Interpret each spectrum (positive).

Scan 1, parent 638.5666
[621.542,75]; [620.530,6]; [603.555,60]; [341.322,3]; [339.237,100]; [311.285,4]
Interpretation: Composition C39H76NO5+; not identified further. Likely class: Glycerolipids. Estimated probability 0.92. Observed at 3649 s.
Peak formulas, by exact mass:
  621.542: C39H73O5+ (NH3 lost)
  603.555: C39H73NO3+•
  339.237: C19H33NO4+•

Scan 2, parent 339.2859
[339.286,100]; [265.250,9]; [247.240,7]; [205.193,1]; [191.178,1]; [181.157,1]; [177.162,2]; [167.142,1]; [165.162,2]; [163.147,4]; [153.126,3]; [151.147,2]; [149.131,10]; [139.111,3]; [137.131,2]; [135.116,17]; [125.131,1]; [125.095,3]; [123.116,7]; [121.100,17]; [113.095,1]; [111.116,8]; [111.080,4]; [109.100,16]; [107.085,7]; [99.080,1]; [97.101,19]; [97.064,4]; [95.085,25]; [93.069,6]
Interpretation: Composition C21H39O3+; not identified further. Estimated probability 1.00. Observed at 3632 s.
Peak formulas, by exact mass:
  339.286: C21H39O3+ precursor
  265.250: C18H33O+ (C3H6O2 lost)
  247.240: C18H31+ (C3H8O3 lost)
  191.178: C14H23+ (C7H16O3 lost)
  177.162: C13H21+ (C8H18O3 lost)
  167.142: C11H19O+ (C10H20O2 lost)
  165.162: C12H21+ (C9H18O3 lost)
  163.147: C12H19+ (C9H20O3 lost)
  153.126: C10H17O+ (C11H22O2 lost)
  151.147: C11H19+ (C10H20O3 lost)
  149.131: C11H17+ (C10H22O3 lost)
  139.111: C9H15O+
  137.131: C10H17+
  135.116: C10H15+
  125.131: C9H17+
  125.095: C8H13O+
  123.116: C9H15+
  121.100: C9H13+
  111.116: C8H15+
  111.080: C7H11O+
  109.100: C8H13+
  107.085: C8H11+
  99.080: C6H11O+
  97.101: C7H13+
  97.064: C6H9O+
  95.085: C7H11+
  93.069: C7H9+

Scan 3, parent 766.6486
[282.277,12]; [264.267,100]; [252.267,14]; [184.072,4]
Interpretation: C46H88NO7+; most likely C46H89NO8 as [M+H-H2O]+. No structure assigned. Likely class: Sphingolipids. Estimated probability 0.98. Observed at 3640 s.
Peak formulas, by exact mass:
  282.277: C18H36NO+
  264.267: C18H34N+
  252.267: C17H34N+

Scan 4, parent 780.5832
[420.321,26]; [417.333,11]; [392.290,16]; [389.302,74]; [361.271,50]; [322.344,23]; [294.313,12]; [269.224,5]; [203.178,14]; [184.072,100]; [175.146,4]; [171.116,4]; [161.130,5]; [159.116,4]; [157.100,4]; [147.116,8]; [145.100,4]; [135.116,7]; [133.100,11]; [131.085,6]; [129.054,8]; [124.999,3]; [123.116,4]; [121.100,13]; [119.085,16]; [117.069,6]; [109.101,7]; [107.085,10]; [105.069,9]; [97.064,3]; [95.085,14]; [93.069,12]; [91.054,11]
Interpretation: Composition C45H83NO7P+; not identified further. Likely class: Glycerophospholipids. Estimated probability 1.00. Observed at 3673 s.
Peak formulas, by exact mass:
  420.321: C22H47NO4P+
  417.333: C27H45O3+
  392.290: C20H43NO4P+
  389.302: C25H41O3+
  361.271: C23H37O3+
  322.344: C22H44N+
  294.313: C20H40N+
  269.224: C20H29+
  203.178: C15H23+
  184.072: C5H15NO4P+
  171.116: C13H15+
  157.100: C12H13+
  147.116: C11H15+
  145.100: C11H13+
  135.116: C10H15+
  133.100: C10H13+
  131.085: C10H11+
  129.054: C6H9O3+
  121.100: C9H13+
  119.085: C9H11+
  117.069: C9H9+
  109.101: C8H13+
  107.085: C8H11+
  105.069: C8H9+
  95.085: C7H11+
  93.069: C7H9+
  91.054: C7H7+

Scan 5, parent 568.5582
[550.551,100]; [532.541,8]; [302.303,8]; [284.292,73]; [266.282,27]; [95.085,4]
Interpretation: [M+H]+ of Cer 36:0;O2, C36H73NO3. Estimated probability 0.94. Observed at 3552 s.
Peak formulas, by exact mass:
  550.551: C36H72NO2+ (H2O lost)
  532.541: C36H70NO+ (2 H2O lost)
  302.303: C18H40NO2+
  284.292: C18H38NO+
  266.282: C18H36N+

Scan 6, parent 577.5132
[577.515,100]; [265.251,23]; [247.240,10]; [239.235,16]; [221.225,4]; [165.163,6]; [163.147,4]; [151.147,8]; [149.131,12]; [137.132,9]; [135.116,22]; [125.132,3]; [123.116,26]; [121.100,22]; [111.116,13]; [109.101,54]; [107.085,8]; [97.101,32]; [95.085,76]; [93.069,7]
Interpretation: Composition C37H69O4+; not identified further. Likely class: Glycerolipids. Estimated probability 1.00. Observed at 3626 s.
Peak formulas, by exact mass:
  577.515: C37H69O4+ precursor
  265.251: C18H33O+
  247.240: C18H31+
  239.235: C16H31O+
  221.225: C16H29+
  165.163: C12H21+
  163.147: C12H19+
  151.147: C11H19+
  149.131: C11H17+
  137.132: C10H17+
  135.116: C10H15+
  123.116: C9H15+
  121.100: C9H13+
  111.116: C8H15+
  109.101: C8H13+
  107.085: C8H11+
  97.101: C7H13+
  95.085: C7H11+
  93.069: C7H9+

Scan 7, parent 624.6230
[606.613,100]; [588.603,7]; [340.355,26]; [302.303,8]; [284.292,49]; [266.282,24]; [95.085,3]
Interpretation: C40H82NO3+; most likely C40H81NO3 as [M+H]+. No structure assigned. Likely class: Sphingolipids. Estimated probability 1.00. Observed at 3693 s.
Peak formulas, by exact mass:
  606.613: C40H80NO2+ (H2O lost)
  588.603: C40H78NO+ (2 H2O lost)
  340.355: C22H46NO+
  302.303: C18H40NO2+
  284.292: C18H38NO+
  266.282: C18H36N+

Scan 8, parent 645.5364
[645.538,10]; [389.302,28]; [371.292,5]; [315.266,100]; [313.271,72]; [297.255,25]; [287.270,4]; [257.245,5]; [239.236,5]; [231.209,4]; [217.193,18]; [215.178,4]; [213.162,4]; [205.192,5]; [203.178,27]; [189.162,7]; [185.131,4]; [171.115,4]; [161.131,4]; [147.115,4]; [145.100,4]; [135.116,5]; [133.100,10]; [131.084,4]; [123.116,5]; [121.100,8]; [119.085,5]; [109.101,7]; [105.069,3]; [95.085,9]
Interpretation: C41H73O5+; most likely C41H72O5 as [M+H]+. No structure assigned. Likely class: Glycerolipids. Estimated probability 0.97. Observed at 3623 s.
Peak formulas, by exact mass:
  645.538: C41H73O5+ precursor
  389.302: C25H41O3+
  371.292: C25H39O2+
  315.266: C22H35O+
  313.271: C19H37O3+
  297.255: C22H33+
  287.270: C21H35+
  257.245: C16H33O2+
  239.236: C16H31O+
  231.209: C17H27+
  217.193: C16H25+
  213.162: C16H21+
  203.178: C15H23+
  189.162: C14H21+
  185.131: C14H17+
  161.131: C12H17+
  135.116: C10H15+
  133.100: C10H13+
  123.116: C9H15+
  121.100: C9H13+
  119.085: C9H11+
  109.101: C8H13+
  95.085: C7H11+

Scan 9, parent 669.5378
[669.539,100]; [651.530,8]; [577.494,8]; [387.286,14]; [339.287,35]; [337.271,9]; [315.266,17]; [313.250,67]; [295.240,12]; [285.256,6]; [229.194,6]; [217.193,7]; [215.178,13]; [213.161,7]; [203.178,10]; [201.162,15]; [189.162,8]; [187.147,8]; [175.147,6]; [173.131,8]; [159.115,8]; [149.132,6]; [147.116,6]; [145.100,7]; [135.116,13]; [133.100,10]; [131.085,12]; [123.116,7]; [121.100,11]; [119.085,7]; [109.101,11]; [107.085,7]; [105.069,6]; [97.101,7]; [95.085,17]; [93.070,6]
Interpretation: Tentative composition C43H73O5+. Observed at 3520 s.
Peak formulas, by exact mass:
  669.539: C43H73O5+ precursor
  651.530: C43H71O4+ (H2O lost)
  577.494: C40H65O2+ (C3H8O3 lost)
  387.286: C25H39O3+
  339.287: C21H39O3+
  337.271: C21H37O3+
  315.266: C22H35O+
  313.250: C22H33O+
  295.240: C22H31+
  285.256: C21H33+
  229.194: C17H25+
  217.193: C16H25+
  215.178: C16H23+
  213.161: C16H21+
  203.178: C15H23+
  201.162: C15H21+
  189.162: C14H21+
  187.147: C14H19+
  175.147: C13H19+
  173.131: C13H17+
  159.115: C12H15+
  149.132: C11H17+
  147.116: C11H15+
  145.100: C11H13+
  135.116: C10H15+
  133.100: C10H13+
  131.085: C10H11+
  123.116: C9H15+
  121.100: C9H13+
  119.085: C9H11+
  109.101: C8H13+
  107.085: C8H11+
  105.069: C8H9+
  97.101: C7H13+
  95.085: C7H11+
  93.070: C7H9+

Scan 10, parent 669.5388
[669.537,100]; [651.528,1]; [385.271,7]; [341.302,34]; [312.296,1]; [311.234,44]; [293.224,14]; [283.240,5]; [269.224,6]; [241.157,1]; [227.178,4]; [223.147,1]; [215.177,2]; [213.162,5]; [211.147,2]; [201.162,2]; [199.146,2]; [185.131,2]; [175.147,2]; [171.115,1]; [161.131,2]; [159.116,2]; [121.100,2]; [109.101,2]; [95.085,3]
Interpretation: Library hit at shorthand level: DG 18:0_22:6 | C43H72O5 | [M+H]+. Chain lengths come from the fragments; sn-positions and double-bond positions are open. (diacylglycerol). Observed at 3626 s.
Peak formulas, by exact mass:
  669.537: C43H73O5+ precursor
  651.528: C43H71O4+ (H2O lost)
  385.271: C25H37O3+
  341.302: C21H41O3+
  311.234: C22H31O+
  293.224: C22H29+
  283.240: C21H31+
  269.224: C20H29+
  241.157: C17H21O+
  227.178: C17H23+
  223.147: C17H19+
  213.162: C16H21+
  211.147: C16H19+
  201.162: C15H21+
  185.131: C14H17+
  175.147: C13H19+
  171.115: C13H15+
  161.131: C12H17+
  159.116: C12H15+
  121.100: C9H13+
  109.101: C8H13+
  95.085: C7H11+

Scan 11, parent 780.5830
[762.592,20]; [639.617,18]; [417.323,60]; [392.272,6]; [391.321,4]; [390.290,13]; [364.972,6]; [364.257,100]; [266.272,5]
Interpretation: Composition C45H83NO7P+; not identified further. Likely class: Glycerophospholipids. Estimated probability 1.00. Observed at 3560 s.
Peak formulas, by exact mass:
  364.257: C18H39NO4P+

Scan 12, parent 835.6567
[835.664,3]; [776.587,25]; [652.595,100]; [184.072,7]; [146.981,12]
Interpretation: C47H93N2NaO6P+; most likely C47H93N2O6P as [M+Na]+. No structure assigned. Likely class: Sphingolipids. Estimated probability 0.96. Observed at 3647 s.
Peak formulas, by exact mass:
  835.664: C47H93N2NaO6P+ precursor
  776.587: C44H84NNaO6P+ (C3H9N lost)
  146.981: C2H5NaO4P+

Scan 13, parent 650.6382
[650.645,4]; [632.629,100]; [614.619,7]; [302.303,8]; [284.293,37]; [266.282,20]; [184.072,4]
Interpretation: C42H84NO3+; most likely C42H83NO3 as [M+H]+. No structure assigned. Likely class: Sphingolipids. Estimated probability 1.00. Observed at 3694 s.
Peak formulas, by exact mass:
  650.645: C42H84NO3+ precursor
  632.629: C42H82NO2+ (H2O lost)
  614.619: C42H80NO+ (2 H2O lost)
  302.303: C18H40NO2+
  284.293: C18H38NO+
  266.282: C18H36N+

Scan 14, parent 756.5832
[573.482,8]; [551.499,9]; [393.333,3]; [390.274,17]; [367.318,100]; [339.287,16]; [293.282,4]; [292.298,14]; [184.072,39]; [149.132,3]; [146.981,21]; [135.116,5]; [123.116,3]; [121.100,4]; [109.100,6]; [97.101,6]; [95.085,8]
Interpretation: Composition C43H83NO7P+; not identified further. Likely class: Glycerophospholipids. Estimated probability 0.99. Observed at 3629 s.
Peak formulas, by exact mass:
  573.482: C37H65O4+ (C6H18NO3P lost)
  551.499: C35H67O4+
  390.274: C20H41NO4P+
  367.318: C23H43O3+
  339.287: C21H39O3+
  293.282: C20H37O+
  292.298: C20H38N+
  184.072: C5H15NO4P+
  135.116: C10H15+
  121.100: C9H13+
  109.100: C8H13+
  97.101: C7H13+
  95.085: C7H11+

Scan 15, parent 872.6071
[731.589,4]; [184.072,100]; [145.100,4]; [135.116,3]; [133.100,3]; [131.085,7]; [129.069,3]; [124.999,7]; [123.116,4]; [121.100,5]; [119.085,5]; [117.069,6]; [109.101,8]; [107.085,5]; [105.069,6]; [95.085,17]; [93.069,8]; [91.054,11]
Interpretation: The ion is best explained as C51H87NO8P+. Observed at 3550 s.
Peak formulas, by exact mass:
  184.072: C5H15NO4P+
  145.100: C11H13+
  131.085: C10H11+
  124.999: C2H6O4P+
  123.116: C9H15+
  121.100: C9H13+
  119.085: C9H11+
  117.069: C9H9+
  109.101: C8H13+
  107.085: C8H11+
  105.069: C8H9+
  95.085: C7H11+
  93.069: C7H9+
  91.054: C7H7+

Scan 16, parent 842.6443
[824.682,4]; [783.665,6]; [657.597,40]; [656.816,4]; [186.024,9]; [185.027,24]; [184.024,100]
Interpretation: No annotation. Observed at 3622 s.

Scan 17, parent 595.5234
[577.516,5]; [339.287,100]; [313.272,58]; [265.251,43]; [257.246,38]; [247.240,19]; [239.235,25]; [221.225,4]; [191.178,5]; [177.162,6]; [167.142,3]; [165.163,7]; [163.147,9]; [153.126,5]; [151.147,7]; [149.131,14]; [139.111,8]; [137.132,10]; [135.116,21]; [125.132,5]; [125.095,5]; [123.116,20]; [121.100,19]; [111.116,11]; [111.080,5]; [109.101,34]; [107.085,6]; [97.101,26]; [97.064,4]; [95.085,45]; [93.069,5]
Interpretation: C37H71O5+; most likely C37H70O5 as [M+H]+. No structure assigned. Likely class: Glycerolipids. Estimated probability 1.00. Observed at 3634 s.
Peak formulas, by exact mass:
  577.516: C37H69O4+ (H2O lost)
  339.287: C21H39O3+
  313.272: C19H37O3+
  265.251: C18H33O+
  257.246: C16H33O2+
  247.240: C18H31+
  239.235: C16H31O+
  191.178: C14H23+
  177.162: C13H21+
  165.163: C12H21+
  163.147: C12H19+
  153.126: C10H17O+
  151.147: C11H19+
  149.131: C11H17+
  139.111: C9H15O+
  137.132: C10H17+
  135.116: C10H15+
  125.132: C9H17+
  125.095: C8H13O+
  123.116: C9H15+
  121.100: C9H13+
  111.116: C8H15+
  111.080: C7H11O+
  109.101: C8H13+
  107.085: C8H11+
  97.101: C7H13+
  95.085: C7H11+
  93.069: C7H9+

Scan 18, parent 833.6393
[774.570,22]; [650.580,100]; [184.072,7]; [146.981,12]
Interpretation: C47H91N2NaO6P+; most likely C47H91N2O6P as [M+Na]+. No structure assigned. Likely class: Sphingolipids. Estimated probability 0.98. Observed at 3522 s.
Peak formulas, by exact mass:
  774.570: C44H82NNaO6P+ (C3H9N lost)
  146.981: C2H5NaO4P+

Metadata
Species: Mus musculus
Run details: material: lung; method: LC-MS/MS lipidomics, HSS T3 column, Velos Orbitrap, positive mode; strain: C57BL/6J
Project: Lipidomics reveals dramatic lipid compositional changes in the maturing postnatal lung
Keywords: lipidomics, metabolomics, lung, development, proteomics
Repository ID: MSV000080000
